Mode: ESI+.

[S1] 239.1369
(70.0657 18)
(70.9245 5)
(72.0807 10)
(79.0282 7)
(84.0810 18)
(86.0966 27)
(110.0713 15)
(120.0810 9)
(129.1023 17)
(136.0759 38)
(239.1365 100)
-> Ion C10H20N2NaO3+, likely [M+Na]+ of C10H20N2O3; structure open. Another ion of the same compound would help confirm this. RT 1.8 min.

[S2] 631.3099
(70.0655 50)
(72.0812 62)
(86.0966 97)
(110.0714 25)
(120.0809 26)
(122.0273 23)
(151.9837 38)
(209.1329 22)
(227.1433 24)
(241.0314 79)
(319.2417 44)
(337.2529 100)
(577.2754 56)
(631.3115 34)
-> Ion C30H51N2O8S2+, likely [M+H]+ of C30H50N2O8S2; structure open. Likely class: Steroids and steroid derivatives. RT 4.1 min.
Possible structures for C30H50N2O8S2 [M+H]+ (probability): CC(CCC(=O)NC(CSSCC(N)C(=O)O)C(=O)O)C1CCC2C3C(O)CC4CC(O)CCC4(C)C3CC(O)C12C (in silico), p=23%; not listed, p=77%

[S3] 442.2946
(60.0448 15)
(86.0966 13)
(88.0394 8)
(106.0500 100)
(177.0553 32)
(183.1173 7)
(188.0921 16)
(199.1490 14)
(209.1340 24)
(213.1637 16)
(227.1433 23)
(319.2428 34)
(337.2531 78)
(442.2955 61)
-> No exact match. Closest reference: Ser-CA, CC(CCC(=O)NC(CO)C(=O)O)C1CCC2C3C(O)CC4CC(O)CCC4(C)C3CC(O)C12C ([M+H-2H2O]+ 460.3057), shifted by -18.0106 (-H2O). Ion formula C27H40NO4+. The link is tentative. RT 4.3 min.

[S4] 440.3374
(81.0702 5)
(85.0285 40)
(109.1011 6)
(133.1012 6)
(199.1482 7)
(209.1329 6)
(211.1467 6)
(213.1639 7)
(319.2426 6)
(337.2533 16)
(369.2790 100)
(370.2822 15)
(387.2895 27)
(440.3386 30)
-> Level 3: C25H42O5 | [M+NH4]+ | Cholic Acid, Methyl Ester or isomer | COC(=O)CCC(C)C1CCC2C3C(O)CC4CC(O)CCC4(C)C3CC(O)C12C. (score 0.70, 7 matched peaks). RT 5.6 min.

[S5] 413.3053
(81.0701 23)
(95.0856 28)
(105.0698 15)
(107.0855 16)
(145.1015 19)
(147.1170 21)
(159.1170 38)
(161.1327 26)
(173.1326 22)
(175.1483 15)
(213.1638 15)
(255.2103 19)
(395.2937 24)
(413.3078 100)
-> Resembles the [M+H-H2O]+ spectrum of 9-acetyl-17-hydroxy-10,14-dimethyl-20-oxahexacyclo[11.9.0.0<2,10>.0<4,9>.0<14, 19>.0<19,21>]docosane (CC(=O)C12CCCCC1CC1C3CC4OC45CC(O)CCC5(C)C3CCC12C, m/z 369.2788); the precursor differs by +C2H4O. Ion formula C27H41O3+. The scaffold is a hypothesis. RT 4.6 min.

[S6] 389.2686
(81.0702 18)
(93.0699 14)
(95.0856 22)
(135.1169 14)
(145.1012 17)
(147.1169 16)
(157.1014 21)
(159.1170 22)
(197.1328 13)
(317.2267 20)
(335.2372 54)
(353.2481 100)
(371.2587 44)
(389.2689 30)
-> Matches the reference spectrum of 3alpha,6beta,7beta,12alpha-Tetrahydroxy-5beta-cholan-24-oic Acid. Formula C24H40O6, ion [M+H-2H2O]+, structure CC(CCC(=O)O)C1CCC2C3C(O)C(O)C4CC(O)CCC4(C)C3CC(O)C12C. RT 4.8 min.

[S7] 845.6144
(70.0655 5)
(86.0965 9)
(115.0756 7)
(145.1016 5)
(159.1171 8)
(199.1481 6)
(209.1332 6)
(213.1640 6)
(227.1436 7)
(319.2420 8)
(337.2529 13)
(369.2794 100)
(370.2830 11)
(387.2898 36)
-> Composition C50H85O10+; not identified further. Likely class: Steroids and steroid derivatives. RT 5.6 min.
Possible structures for C25H42O5 [2M+H]+ (probability): Cholic Acid, Methyl Ester, COC(=O)CCC(C)C1CCC2C3C(O)CC4CC(O)CCC4(C)C3CC(O)C12C, p=30%; COC(=O)CCC(C)C1CC(O)C2C3C(O)CC4CC(O)CCC4(C)C3CCC12C, p=3%; not listed, p=67%

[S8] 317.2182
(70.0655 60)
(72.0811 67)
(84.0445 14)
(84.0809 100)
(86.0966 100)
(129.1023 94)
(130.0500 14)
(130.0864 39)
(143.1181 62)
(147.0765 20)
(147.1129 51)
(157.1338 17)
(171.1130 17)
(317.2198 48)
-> Level 3: related to the [M+H]+ ion of leucylvalyllysine, CC(C)CC(N)C(=O)NC(C(=O)NC(CCCCN)C(=O)O)C(C)C, with -C3H6 (-42.0470 Da). Ion C14H29N4O4+, neutral C14H28N4O4. The formula is firmer than the structure. RT 0.3 min.

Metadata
Source: Mus musculus
MS platform: Q Exactive
This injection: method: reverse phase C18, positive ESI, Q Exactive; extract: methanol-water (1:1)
Study: ABX 3D Mouse Plates 1-16
